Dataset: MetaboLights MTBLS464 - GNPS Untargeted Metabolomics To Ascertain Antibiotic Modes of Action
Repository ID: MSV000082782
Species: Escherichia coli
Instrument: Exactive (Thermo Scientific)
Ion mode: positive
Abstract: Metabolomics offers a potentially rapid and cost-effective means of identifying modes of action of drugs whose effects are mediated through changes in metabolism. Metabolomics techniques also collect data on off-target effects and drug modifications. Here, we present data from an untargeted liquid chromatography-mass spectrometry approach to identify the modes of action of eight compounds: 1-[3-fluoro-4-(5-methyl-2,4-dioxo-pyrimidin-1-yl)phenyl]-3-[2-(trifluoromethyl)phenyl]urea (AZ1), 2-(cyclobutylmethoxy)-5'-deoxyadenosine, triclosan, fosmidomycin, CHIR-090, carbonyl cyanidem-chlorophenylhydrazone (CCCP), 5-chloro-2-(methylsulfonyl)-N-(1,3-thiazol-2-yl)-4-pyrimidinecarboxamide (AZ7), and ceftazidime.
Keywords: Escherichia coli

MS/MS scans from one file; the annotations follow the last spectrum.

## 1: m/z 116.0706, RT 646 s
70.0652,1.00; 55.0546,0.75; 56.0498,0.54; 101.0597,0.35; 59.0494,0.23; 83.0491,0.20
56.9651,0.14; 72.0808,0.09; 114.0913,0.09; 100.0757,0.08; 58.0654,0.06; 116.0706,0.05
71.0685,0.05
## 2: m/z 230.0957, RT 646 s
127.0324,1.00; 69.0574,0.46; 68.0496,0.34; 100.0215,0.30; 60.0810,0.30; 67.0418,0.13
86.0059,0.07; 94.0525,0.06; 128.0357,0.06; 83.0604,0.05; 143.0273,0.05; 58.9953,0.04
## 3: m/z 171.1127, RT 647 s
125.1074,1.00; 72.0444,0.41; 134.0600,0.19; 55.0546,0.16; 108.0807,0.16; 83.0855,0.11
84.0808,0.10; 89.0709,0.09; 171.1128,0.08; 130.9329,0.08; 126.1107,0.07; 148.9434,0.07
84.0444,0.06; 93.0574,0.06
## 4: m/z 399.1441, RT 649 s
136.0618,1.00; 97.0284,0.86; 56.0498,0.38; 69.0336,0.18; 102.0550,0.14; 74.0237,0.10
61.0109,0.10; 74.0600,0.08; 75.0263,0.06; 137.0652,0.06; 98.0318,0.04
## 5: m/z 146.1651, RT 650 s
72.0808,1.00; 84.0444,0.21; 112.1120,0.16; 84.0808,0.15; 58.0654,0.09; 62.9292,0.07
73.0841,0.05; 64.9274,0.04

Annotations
1 (116.0706): C5H10NO2+; most likely C5H9NO2 as [M+H]+. No structure assigned. (p = 0.77).
Chance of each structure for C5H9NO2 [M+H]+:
- 3,3-dimethyl-1,2-oxazolidin-5-one, CC1(C)CC(=O)ON1 (6%)
- oxazepan-7-one, O=C1CCCCNO1 (5%)
- 3-methyl-N-oxobutanamide, CC(C)CC(=O)N=O (4%)
- none of these (85%)
Peaks:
- 55.0546: C4H7+ loss of CH3NO2
- 56.0498: C3H6N+ loss of C2H4O2
- 58.0654: C3H8N+ loss of C2H2O2
- 59.0494: C3H7O+ loss of C2H3NO
- 70.0652: C4H8N+ loss of CH2O2
- 72.0808: C4H10N+ loss of CO2
- 116.0706: precursor
2 (230.0957): Level 2: Ergothioneine | C9H15N3O2S | [M+H]+ | C[N+](C)(C)C(Cc1c[nH]c(=S)[nH]1)C(=O)[O-].
Peaks:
- 58.9953: C2H3S+
- 60.0810: C3H10N+ protonated trimethylamine
- 68.0496: C4H6N+
- 83.0604: C4H7N2+
- 86.0059: C3H4NS+
- 100.0215: C4H6NS+
- 127.0324: C5H7N2S+
- 143.0273: C5H7N2OS+ loss of C4H9NO
3 (171.1127): C8H15N2O2+; most likely C8H14N2O2 as [M+H]+. No structure assigned. (p = 0.94).
Peaks:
- 55.0546: C4H7+
- 72.0444: C3H6NO+ loss of C5H9NO
- 83.0855: C6H11+ loss of C2H4N2O2
- 84.0444: C4H6NO+ loss of C4H9NO
- 84.0808: C5H10N+ loss of C3H5NO2
- 89.0709: C3H9N2O+ loss of C5H6O
- 108.0807: C7H10N+ loss of CH5NO2
- 125.1074: C7H13N2+ loss of CH2O2
- 171.1128: precursor
4 (399.1441): [M]+ of S-adenosyl-L-methionine (C15H23N6O5S); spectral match. C[S+](CCC(N)C(=O)O)CC1OC(n2cnc3c(N)ncnc32)C(O)C1O.
Peaks:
- 56.0498: C3H6N+
- 61.0109: C2H5S+
- 69.0336: C4H5O+
- 74.0237: C2H4NO2+
- 74.0600: C3H8NO+
- 75.0263: C3H7S+
- 97.0284: C5H5O2+
- 102.0550: C4H8NO2+ (*CCC(N)C(=O)O)
- 136.0618: C5H6N5+ protonated adenine
5 (146.1651): spermidine, C7H19N3, [M+H]+, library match (level 2). SMILES NCCCCNCCCN.
Peaks:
- 58.0654: C3H8N+ loss of C4H12N2
- 72.0808: C4H10N+ (*CCCCN)
